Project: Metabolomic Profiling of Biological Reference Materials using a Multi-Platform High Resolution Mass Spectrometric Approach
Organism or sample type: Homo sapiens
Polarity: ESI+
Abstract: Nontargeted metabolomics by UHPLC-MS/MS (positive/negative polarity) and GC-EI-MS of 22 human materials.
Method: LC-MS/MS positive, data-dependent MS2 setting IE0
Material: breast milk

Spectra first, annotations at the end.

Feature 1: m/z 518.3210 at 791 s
51.0272 4
86.0964 13 C5H12N+
104.1069 95 C5H14NO+
146.9815 17 C2H5NaO4P+
184.0730 6
313.2732 11 C19H37O3+
459.2472 100 C21H41NaO7P+ loss of C3H9N
518.3210 28 C24H50NNaO7P+ precursor
Feature 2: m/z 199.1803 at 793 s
74.0964 100 C4H12N+
83.0853 4 C6H11+
100.0757 34 C5H10NO+ loss of C6H13N
199.1804 67 C11H23N2O+ precursor
Feature 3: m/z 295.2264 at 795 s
67.0543 15 C5H7+
69.0700 11 C5H9+
81.0700 18 C6H9+
93.0698 16 C7H9+
95.0855 22 C7H11+
97.1012 11 C7H13+
107.0855 13 C8H11+
109.1012 18 C8H13+
119.0855 10 C9H11+
121.1011 16 C9H13+
123.0804 13 C8H11O+
125.0961 14 C8H13O+
135.1168 20 C10H15+
137.0963 20 C9H13O+
139.1118 17 C9H15O+
147.1169 11 C11H15+
149.1326 12 C11H17+
151.1116 15 C10H15O+
249.2211 20 C17H29O+ loss of CH2O2
259.2052 12 C18H27O+ loss of 2 H2O
277.2160 100 C18H29O2+ loss of H2O
295.2267 94 C18H31O3+ precursor
Feature 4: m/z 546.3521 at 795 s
86.0964 14 C5H12N+
104.1070 94 C5H14NO+
146.9818 13 C2H5NaO4P+
341.3051 8 C21H41O3+
487.2794 100 C23H45NaO7P+ loss of C3H9N
546.3531 27 C26H54NNaO7P+ precursor
Feature 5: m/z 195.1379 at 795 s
67.0542 14 C5H7+
79.0541 12 C6H7+
81.0334 9 C5H5O+
81.0700 36 C6H9+
91.0545 16 C7H7+
92.0805 11
93.0699 26 C7H9+
95.0855 19 C7H11+
97.0648 9 C6H9O+ loss of C6H10O
107.0855 15 C8H11+ loss of C4H8O2
111.0804 8 C7H11O+ loss of C5H8O
117.0698 15 C9H9+ loss of C3H10O2
119.0853 9 C9H11+ loss of C3H8O2
121.1016 17 C9H13+ loss of C3H6O2
131.0854 8 C10H11+ loss of C2H8O2
133.1011 33 C10H13+ loss of C2H6O2
135.0807 9 C9H11O+ loss of C3H8O
135.1170 50 C10H15+ loss of C2H4O2
149.1330 34 C11H17+ loss of CH2O2
159.1169 28 C12H15+ loss of 2 H2O
177.1275 30 C12H17O+ loss of H2O
195.1376 100 C12H19O2+ precursor
Feature 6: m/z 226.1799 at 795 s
69.0701 5 C5H9+
81.0698 11 C6H9+
83.0856 13 C6H11+
95.0855 10 C7H11+
97.1016 5 C7H13+
107.0856 5 C8H11+
111.0806 4 C7H11O+
120.0550 4
121.1015 6 C9H13+
145.9368 4
163.1478 22 C12H19+ loss of CH5NO2
173.1333 7 C13H17+ loss of 2 H2O + NH3
176.0040 4
180.1748 42 C12H22N+ loss of CH2O2
181.1589 13 C12H21O+ loss of CH3NO
182.7792 3
198.1853 15 C12H24NO+ loss of CO
226.1800 100 C13H24NO2+ precursor
Feature 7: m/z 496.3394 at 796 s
86.0963 6 C5H12N+
104.1069 71 C5H14NO+
184.0733 100 C5H15NO4P+
478.3289 9 C24H49NO6P+ loss of H2O
496.3382 30 C24H51NO7P+ precursor
Feature 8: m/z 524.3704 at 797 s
86.0963 7 C5H12N+
104.1069 76 C5H14NO+
184.0732 100 C5H15NO4P+
506.3599 12 C26H53NO6P+ loss of H2O
524.3705 38 C26H55NO7P+ precursor
Feature 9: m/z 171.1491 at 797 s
72.0444 27 C3H6NO+ loss of C6H13N
83.0854 7 C6H11+ loss of C3H8N2O
89.0709 55 C3H9N2O+ loss of C6H10
171.1491 100 C9H19N2O+ precursor
Feature 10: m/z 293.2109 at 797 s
67.0543 7 C5H7+
69.0699 8 C5H9+
81.0699 10 C6H9+
83.0855 10 C6H11+
85.0649 9 C5H9O+
95.0854 14 C7H11+
99.0802 7 C6H11O+
107.0856 8 C8H11+
109.1014 10 C8H13+
119.0854 9 C9H11+
125.0963 7 C8H13O+
133.1011 7 C10H13+
137.0959 9 C9H13O+
151.1113 23 C10H15O+
163.1117 8 C11H15O+
177.1284 9
191.1426 8 C13H19O+
223.1328 7 C13H19O3+ loss of C5H10
247.2043 8
257.1905 10 C18H25O+ loss of 2 H2O
275.1999 59 C18H27O2+ loss of H2O
293.2107 100 C18H29O3+ precursor
Feature 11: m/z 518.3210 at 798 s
51.0273 5
86.0965 12 C5H12N+
104.1069 89 C5H14NO+
146.9816 17 C2H5NaO4P+
184.0730 5
313.2727 9 C19H37O3+
459.2468 100 C21H41NaO7P+ loss of C3H9N
518.3210 24 C24H50NNaO7P+ precursor
Feature 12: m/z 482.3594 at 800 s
62.0602 6
86.0964 5 C5H12N+
104.1070 100 C5H14NO+
184.0732 14 C5H15NO4P+
341.3045 31
482.3612 34 C24H53NO6P+ precursor
Feature 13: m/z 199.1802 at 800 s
72.0443 5 C3H6NO+
74.0964 100 C4H12N+
100.0756 31 C5H10NO+ loss of C6H13N
116.9615 5
199.1808 73 C11H23N2O+ precursor
Feature 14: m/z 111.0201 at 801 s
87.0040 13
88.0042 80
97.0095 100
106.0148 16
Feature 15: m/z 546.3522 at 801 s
86.0963 14 C5H12N+
104.1069 98 C5H14NO+
146.9817 16 C2H5NaO4P+
341.3047 7 C21H41O3+
487.2790 100 C23H45NaO7P+ loss of C3H9N
546.3526 29 C26H54NNaO7P+ precursor
Feature 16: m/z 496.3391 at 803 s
86.0963 6 C5H12N+
104.1069 69 C5H14NO+
184.0733 100 C5H15NO4P+
478.3293 9 C24H49NO6P+ loss of H2O
496.3386 28 C24H51NO7P+ precursor
Feature 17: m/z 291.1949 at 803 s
71.0493 4
81.0701 7 C6H9+
95.0855 5 C7H11+
107.0861 4 C8H11+
119.0855 7 C9H11+
123.0800 4 C8H11O+
133.1015 9 C10H13+
135.0804 6 C9H11O+
145.1017 5 C11H13+
147.0807 6 C10H11O+
147.1171 5 C11H15+
149.0962 8 C10H13O+
157.1007 5 C12H13+
161.0959 12 C11H13O+
163.1114 5 C11H15O+
175.1118 7 C12H15O+
227.1794 6
243.2510 7
245.1897 27 C17H25O+ loss of CH2O2
255.1737 7 C18H23O+ loss of 2 H2O
273.1847 100 C18H25O2+ loss of H2O
291.1953 53 C18H27O3+ precursor
Feature 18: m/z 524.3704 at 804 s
86.0964 7 C5H12N+
104.1069 77 C5H14NO+
184.0733 100 C5H15NO4P+
506.3601 11 C26H53NO6P+ loss of H2O
524.3707 35 C26H55NO7P+ precursor
Feature 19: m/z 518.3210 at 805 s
51.0273 5
86.0964 14 C5H12N+
104.1069 100 C5H14NO+
146.9817 19 C2H5NaO4P+
184.0734 5
313.2735 9 C19H37O3+
459.2472 98 C21H41NaO7P+ loss of C3H9N
518.3214 28 C24H50NNaO7P+ precursor
Feature 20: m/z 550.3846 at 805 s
86.0965 8 C5H12N+
104.1069 72 C5H14NO+
184.0733 100 C5H15NO4P+
532.3738 10
550.3868 32 C28H57NO7P+ precursor

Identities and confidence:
1 (518.3210): LPC 16:0, C24H50NO7P, [M+Na]+ (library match). Branching and the place of the chain on the backbone are not determined.
2 (199.1803): Likely formula C11H22N2O ([M+H]+, ion C11H23N2O+).
Chance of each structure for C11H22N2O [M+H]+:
  20% 3-cyclohexyl-1,1-diethylurea, CCN(CC)C(=O)NC1CCCCC1
  80% not listed
3 (295.2264): Likely formula C18H30O3 ([M+H]+, ion C18H31O3+).
Chance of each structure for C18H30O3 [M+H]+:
  8% 13-(3-oxocyclopenten-1-yl)tridecanoic acid, O=C(O)CCCCCCCCCCCCC1=CC(=O)CC1
  4% CCCCCC1=C(CCCCCCCC(=O)O)CCC1=O (in silico)
  4% 8-((1R,5S)-2-oxo-5-pentylcyclopent-3-en-1-yl)octanoic acid, CCCCCC1C=CC(=O)C1CCCCCCCC(=O)O
  84% not listed
4 (546.3521): [M+Na]+ of LPC 18:0, C26H54NO7P; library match, given at the level the spectrum supports.
5 (195.1379): Composition C12H19O2+; not identified further.
6 (226.1799): Composition C13H24NO2+; not identified further.
7 (496.3394): Fragments are those of a lysophosphatidylcholine. Mass fits LPC 16:0, C24H50NO7P, as [M+H]+.
8 (524.3704): Level 3: LPC 18:0 | C26H54NO7P | [M+H]+.
9 (171.1491): Likely formula C9H18N2O ([M+H]+, ion C9H19N2O+).
Chance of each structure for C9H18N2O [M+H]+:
  28% 3-Cyclohexyl-1,1-dimethylurea, CN(C)C(=O)NC1CCCCC1
  72% not listed
10 (293.2109): Composition C18H29O3+; not identified further.
11 (518.3210): Lipid LPC 16:0 (C24H50NO7P, [M+Na]+), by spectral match.
12 (482.3594): Level 3: C24H52NO6P | [M+H]+ | LPC O-16:0 or isomer. Branching and the place of the chain on the backbone are not determined.
13 (199.1802): Likely formula C11H22N2O ([M+H]+, ion C11H23N2O+). Likely class: Organic carbonic acids and derivatives.
Chance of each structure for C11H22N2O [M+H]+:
  20% 3-cyclohexyl-1,1-diethylurea, CCN(CC)C(=O)NC1CCCCC1
  80% not listed
14 (111.0201): Not annotated.
15 (546.3522): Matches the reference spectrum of LPC 18:0: C26H54NO7P, ion [M+Na]+.
16 (496.3391): Lipid: LPC 16:0 (C24H50NO7P, [M+H]+). Branching and the place of the chain on the backbone are not determined.
17 (291.1949): Level 3: related to the [M+H]+ ion of Valerenic acid, CC(=CC1CCC(C)C2CCC(C)=C12)C(=O)O, with +C3H4O (+56.0262 Da). So [M+H]+ of C18H26O3. The link is tentative.
18 (524.3704): Lipid: LPC 18:0 (C26H54NO7P, [M+H]+). Branching and the place of the chain on the backbone are not determined.
19 (518.3210): LPC 16:0, C24H50NO7P, [M+Na]+ (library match). The spectrum gives chain length, not branching or attachment site.
20 (550.3846): Lipid: LPC 20:1 (C28H56NO7P, [M+H]+).
